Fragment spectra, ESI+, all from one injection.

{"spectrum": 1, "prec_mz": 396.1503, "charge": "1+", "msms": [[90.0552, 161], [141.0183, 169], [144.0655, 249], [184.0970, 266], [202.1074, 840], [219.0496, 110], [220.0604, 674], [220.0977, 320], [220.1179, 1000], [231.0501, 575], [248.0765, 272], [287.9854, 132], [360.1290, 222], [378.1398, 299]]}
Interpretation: Likely formula C15H25NO11 ([M+H]+, ion C15H26NO11+). Confidence 0.96. Collision energy 25.
Fragment ions: 90.0552 = C3H8NO2+; 141.0183 = C6H5O4+; 144.0655 = C6H10NO3+; 184.0970 = C9H14NO3+; 202.1074 = C9H16NO4+; 219.0496 = C8H11O7+; 220.0977 = C12H14NO3+; 220.1179 = C9H18NO5+; 231.0501 = C9H11O7+; 248.0765 = C9H14NO7+; 360.1290 = C15H22NO9+; 378.1398 = C15H24NO10+

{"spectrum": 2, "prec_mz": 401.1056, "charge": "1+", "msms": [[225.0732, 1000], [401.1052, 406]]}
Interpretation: Ion formula C15H22NaO11+; adduct and structure open. Another ion of the same compound would help confirm this. Confidence 0.98. Collision energy 20.
Fragment ions: 225.0732 = C9H14NaO5+; 401.1052 = C15H22NaO11+ precursor

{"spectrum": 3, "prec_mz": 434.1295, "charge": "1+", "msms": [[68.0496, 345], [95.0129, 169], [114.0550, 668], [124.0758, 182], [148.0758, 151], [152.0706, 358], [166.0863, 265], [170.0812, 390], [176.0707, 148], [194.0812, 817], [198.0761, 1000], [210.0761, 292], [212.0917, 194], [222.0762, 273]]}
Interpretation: Ion formula probably C17H24NO12+. Confidence 0.85. Collision energy 60.
Fragment ions: 68.0496 = C4H6N+; 95.0129 = C5H3O2+; 114.0550 = C5H8NO2+; 124.0758 = C7H10NO+; 148.0758 = C9H10NO+; 152.0706 = C8H10NO2+; 166.0863 = C9H12NO2+; 170.0812 = C8H12NO3+; 176.0707 = C10H10NO2+; 194.0812 = C10H12NO3+; 198.0761 = C9H12NO4+; 210.0761 = C10H12NO4+; 212.0917 = C10H14NO4+; 222.0762 = C11H12NO4+

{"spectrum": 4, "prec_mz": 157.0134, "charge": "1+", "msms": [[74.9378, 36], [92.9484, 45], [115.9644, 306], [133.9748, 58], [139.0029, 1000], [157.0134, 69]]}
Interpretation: Likely formula C6H4O5 ([M+H]+, ion C6H5O5+). Confidence 0.99. Collision energy 20.
Structure candidates for C6H4O5 [M+H]+, most likely first: 2,5-Furandicarboxylic acid, O=C(O)c1ccc(C(=O)O)o1 20%; 2-hydroxy-6-oxopyran-4-carboxylic acid, O=C(O)c1cc(O)oc(=O)c1 5%; furo[2,3-d][1,3]dioxole-5-carboxylic acid, O=C(O)c1cc2c(o1)OCO2 3%; not listed 72%

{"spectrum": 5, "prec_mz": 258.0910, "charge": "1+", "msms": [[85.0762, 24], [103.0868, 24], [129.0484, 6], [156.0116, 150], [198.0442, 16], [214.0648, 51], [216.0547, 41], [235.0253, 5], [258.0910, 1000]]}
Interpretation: Likely formula C10H15N3O3S ([M+H]+, ion C10H16N3O3S+). Confidence 0.93. Collision energy 10.
Fragment ions: 85.0762 = C4H9N2+; 103.0868 = C4H11N2O+; 156.0116 = C6H6NO2S+; 214.0648 = C8H12N3O2S+; 258.0910 = C10H16N3O3S+ precursor

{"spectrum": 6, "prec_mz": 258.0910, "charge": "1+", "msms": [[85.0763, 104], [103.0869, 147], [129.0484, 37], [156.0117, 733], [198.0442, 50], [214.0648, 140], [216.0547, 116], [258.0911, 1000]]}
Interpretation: Likely formula C10H15N3O3S ([M+H]+, ion C10H16N3O3S+). Confidence 0.96. Collision energy 15.
Fragment ions: 85.0763 = C4H9N2+; 103.0869 = C4H11N2O+; 129.0484 = C5H9N2S+; 156.0117 = C6H6NO2S+; 214.0648 = C8H12N3O2S+; 258.0911 = C10H16N3O3S+ precursor

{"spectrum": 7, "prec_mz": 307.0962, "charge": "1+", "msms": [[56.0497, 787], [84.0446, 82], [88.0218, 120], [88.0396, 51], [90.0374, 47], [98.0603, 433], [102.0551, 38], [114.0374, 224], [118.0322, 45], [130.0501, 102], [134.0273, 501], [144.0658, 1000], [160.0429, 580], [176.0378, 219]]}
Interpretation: Likely formula C11H18N2O6S ([M+H]+, ion C11H19N2O6S+). Class: Carboxylic acids and derivatives. Confidence 0.99. Collision energy 40.
Fragment ions: 56.0497 = C3H6N+; 84.0446 = C4H6NO+; 88.0218 = C3H6NS+; 88.0396 = C3H6NO2+; 90.0374 = C3H8NS+; 98.0603 = C5H8NO+; 114.0374 = C5H8NS+; 118.0322 = C4H8NOS+; 130.0501 = C5H8NO3+; 134.0273 = C4H8NO2S+; 144.0658 = C6H10NO3+; 160.0429 = C6H10NO2S+; 176.0378 = C6H10NO3S+
Structure candidates for C11H18N2O6S [M+H]+, most likely first: CC(=O)NC(CCSCC(NC(C)=O)C(=O)O)C(=O)O (in silico) 18%; not listed 82%

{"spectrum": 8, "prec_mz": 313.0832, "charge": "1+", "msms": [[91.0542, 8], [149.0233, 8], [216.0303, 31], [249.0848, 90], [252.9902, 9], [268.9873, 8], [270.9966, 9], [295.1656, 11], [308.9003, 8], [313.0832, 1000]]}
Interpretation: Likely formula C11H18N2O5S ([M+Na]+, ion C11H18N2NaO5S+). Class: Carboxylic acids and derivatives. Confidence 0.93. Collision energy 10.
Fragment ions: 91.0542 = C7H7+; 149.0233 = C8H5O3+; 216.0303 = C6H11NNaO4S+; 249.0848 = C10H14N2NaO4+; 313.0832 = C11H18N2NaO5S+ precursor

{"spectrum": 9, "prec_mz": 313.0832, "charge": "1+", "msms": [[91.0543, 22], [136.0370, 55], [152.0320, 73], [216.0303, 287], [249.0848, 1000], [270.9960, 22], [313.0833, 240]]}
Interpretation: Likely formula C11H18N2O5S ([M+Na]+, ion C11H18N2NaO5S+). Confidence 0.97. Collision energy 25.
Fragment ions: 136.0370 = C5H7NNaO2+; 152.0320 = C5H7NNaO3+; 216.0303 = C6H11NNaO4S+; 249.0848 = C10H14N2NaO4+; 313.0833 = C11H18N2NaO5S+ precursor

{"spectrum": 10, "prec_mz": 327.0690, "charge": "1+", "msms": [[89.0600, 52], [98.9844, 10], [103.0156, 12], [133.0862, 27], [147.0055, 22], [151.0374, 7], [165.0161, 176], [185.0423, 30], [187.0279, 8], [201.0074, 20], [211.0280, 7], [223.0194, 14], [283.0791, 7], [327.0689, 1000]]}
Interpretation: Likely formula C12H16O9 ([M+Na]+, ion C12H16NaO9+). Confidence 0.98. Collision energy 25.
Fragment ions: 89.0600 = C4H9O2+; 103.0156 = C5H4NaO+; 133.0862 = C6H13O3+; 147.0055 = C6H4NaO3+; 151.0374 = C6H8NaO3+; 165.0161 = C6H6NaO4+; 185.0423 = C6H10NaO5+; 283.0791 = C11H16NaO7+; 327.0689 = C12H16NaO9+ precursor

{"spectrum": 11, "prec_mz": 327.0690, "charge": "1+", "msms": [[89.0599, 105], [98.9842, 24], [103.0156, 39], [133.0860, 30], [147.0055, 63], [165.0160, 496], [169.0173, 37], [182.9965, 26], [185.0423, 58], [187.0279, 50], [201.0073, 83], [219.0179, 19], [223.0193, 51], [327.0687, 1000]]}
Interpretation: Likely formula C12H16O9 ([M+Na]+, ion C12H16NaO9+). Confidence 0.97. Collision energy 30.
Fragment ions: 89.0599 = C4H9O2+; 103.0156 = C5H4NaO+; 133.0860 = C6H13O3+; 147.0055 = C6H4NaO3+; 165.0160 = C6H6NaO4+; 185.0423 = C6H10NaO5+; 327.0687 = C12H16NaO9+ precursor

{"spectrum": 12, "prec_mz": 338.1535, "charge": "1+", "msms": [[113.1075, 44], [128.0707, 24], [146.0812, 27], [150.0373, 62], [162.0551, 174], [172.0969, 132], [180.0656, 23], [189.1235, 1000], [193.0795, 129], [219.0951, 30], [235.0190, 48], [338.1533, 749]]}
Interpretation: Ion formula probably C16H24N3O3S+. Confidence 0.56. Collision energy 25.
Fragment ions: 113.1075 = C6H13N2+; 150.0373 = C8H8NS+; 162.0551 = C9H8NO2+; 172.0969 = C8H14NO3+; 189.1235 = C8H17N2O3+; 193.0795 = C10H13N2S+; 338.1533 = C16H24N3O3S+ precursor

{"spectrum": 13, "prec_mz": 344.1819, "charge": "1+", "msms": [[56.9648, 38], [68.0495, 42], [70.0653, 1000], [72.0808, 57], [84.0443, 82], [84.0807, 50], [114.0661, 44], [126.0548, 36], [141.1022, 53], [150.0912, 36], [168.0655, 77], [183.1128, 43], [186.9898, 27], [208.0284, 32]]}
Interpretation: Likely formula C15H25N3O6 ([M+H]+, ion C15H26N3O6+). Confidence 0.97. Collision energy 50.
Fragment ions: 68.0495 = C4H6N+; 70.0653 = C4H8N+; 72.0808 = C4H10N+; 84.0443 = C4H6NO+; 84.0807 = C5H10N+; 114.0661 = C4H8N3O+; 141.1022 = C7H13N2O+; 168.0655 = C8H10NO3+; 183.1128 = C9H15N2O2+

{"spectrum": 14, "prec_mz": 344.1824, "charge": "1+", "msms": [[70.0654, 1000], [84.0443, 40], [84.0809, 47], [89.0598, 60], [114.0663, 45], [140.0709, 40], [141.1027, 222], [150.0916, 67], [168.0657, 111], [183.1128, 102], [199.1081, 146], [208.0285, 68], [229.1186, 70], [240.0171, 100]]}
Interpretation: Likely formula C15H25N3O6 ([M+H]+, ion C15H26N3O6+). Confidence 0.96. Collision energy 40.
Fragment ions: 70.0654 = C4H8N+; 84.0809 = C5H10N+; 89.0598 = C4H9O2+; 114.0663 = C4H8N3O+; 140.0709 = C7H10NO2+; 141.1027 = C7H13N2O+; 150.0916 = C9H12NO+; 168.0657 = C8H10NO3+; 183.1128 = C9H15N2O2+; 199.1081 = C9H15N2O3+; 229.1186 = C10H17N2O4+

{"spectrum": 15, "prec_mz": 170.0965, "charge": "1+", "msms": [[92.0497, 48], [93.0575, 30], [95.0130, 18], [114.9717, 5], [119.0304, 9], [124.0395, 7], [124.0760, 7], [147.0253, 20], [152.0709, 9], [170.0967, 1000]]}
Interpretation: Ion formula C12H12N+; adduct and structure open. Confidence 0.99. Collision energy 20.
Fragment ions: 92.0497 = C6H6N+; 93.0575 = C6H7N+•; 170.0967 = C12H12N+ precursor

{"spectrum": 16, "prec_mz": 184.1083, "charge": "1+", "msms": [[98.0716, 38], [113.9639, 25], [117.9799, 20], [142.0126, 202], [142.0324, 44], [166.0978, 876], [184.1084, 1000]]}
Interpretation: Ion formula C8H14N3O2+; adduct and structure open. Confidence 0.99. Collision energy 20.
Fragment ions: 98.0716 = C4H8N3+; 166.0978 = C8H12N3O+; 184.1084 = C8H14N3O2+ precursor

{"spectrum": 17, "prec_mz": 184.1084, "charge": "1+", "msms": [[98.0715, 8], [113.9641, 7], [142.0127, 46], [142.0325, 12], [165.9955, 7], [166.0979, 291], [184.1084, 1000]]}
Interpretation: Ion formula C8H14N3O2+; adduct and structure open. Confidence 0.99. Collision energy 15.
Fragment ions: 166.0979 = C8H12N3O+; 184.1084 = C8H14N3O2+ precursor

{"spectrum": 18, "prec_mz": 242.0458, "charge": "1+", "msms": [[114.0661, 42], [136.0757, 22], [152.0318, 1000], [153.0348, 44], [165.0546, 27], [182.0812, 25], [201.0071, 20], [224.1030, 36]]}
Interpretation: Likely formula C8H13NO4S ([M+Na]+, ion C8H13NNaO4S+). Class: Carboxylic acids and derivatives. Confidence 0.90. Collision energy 20.
Fragment ions: 152.0318 = C5H7NNaO3+

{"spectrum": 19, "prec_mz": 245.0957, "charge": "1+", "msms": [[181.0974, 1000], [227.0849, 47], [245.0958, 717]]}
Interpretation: Likely formula C10H16N2O3S ([M+H]+, ion C10H17N2O3S+). Confidence 0.94. Collision energy 10.
Fragment ions: 181.0974 = C9H13N2O2+; 227.0849 = C10H15N2O2S+; 245.0958 = C10H17N2O3S+ precursor
Structure candidates for C10H16N2O3S [M+H]+, most likely first: Cyclo(L-Pro-OMet), C[S+]([O-])CCC1NC(=O)C2CCCN2C1=O 18%; not listed 82%

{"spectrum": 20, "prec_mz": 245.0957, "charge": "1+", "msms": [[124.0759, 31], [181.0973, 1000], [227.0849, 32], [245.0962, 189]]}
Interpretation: Likely formula C10H16N2O3S ([M+H]+, ion C10H17N2O3S+). Confidence 1.00. Collision energy 15.
Fragment ions: 181.0973 = C9H13N2O2+; 245.0962 = C10H17N2O3S+ precursor
Structure candidates for C10H16N2O3S [M+H]+, most likely first: Cyclo(L-Pro-OMet), C[S+]([O-])CCC1NC(=O)C2CCCN2C1=O 29%; not listed 71%

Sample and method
Source given for the study: Homo sapiens
Project: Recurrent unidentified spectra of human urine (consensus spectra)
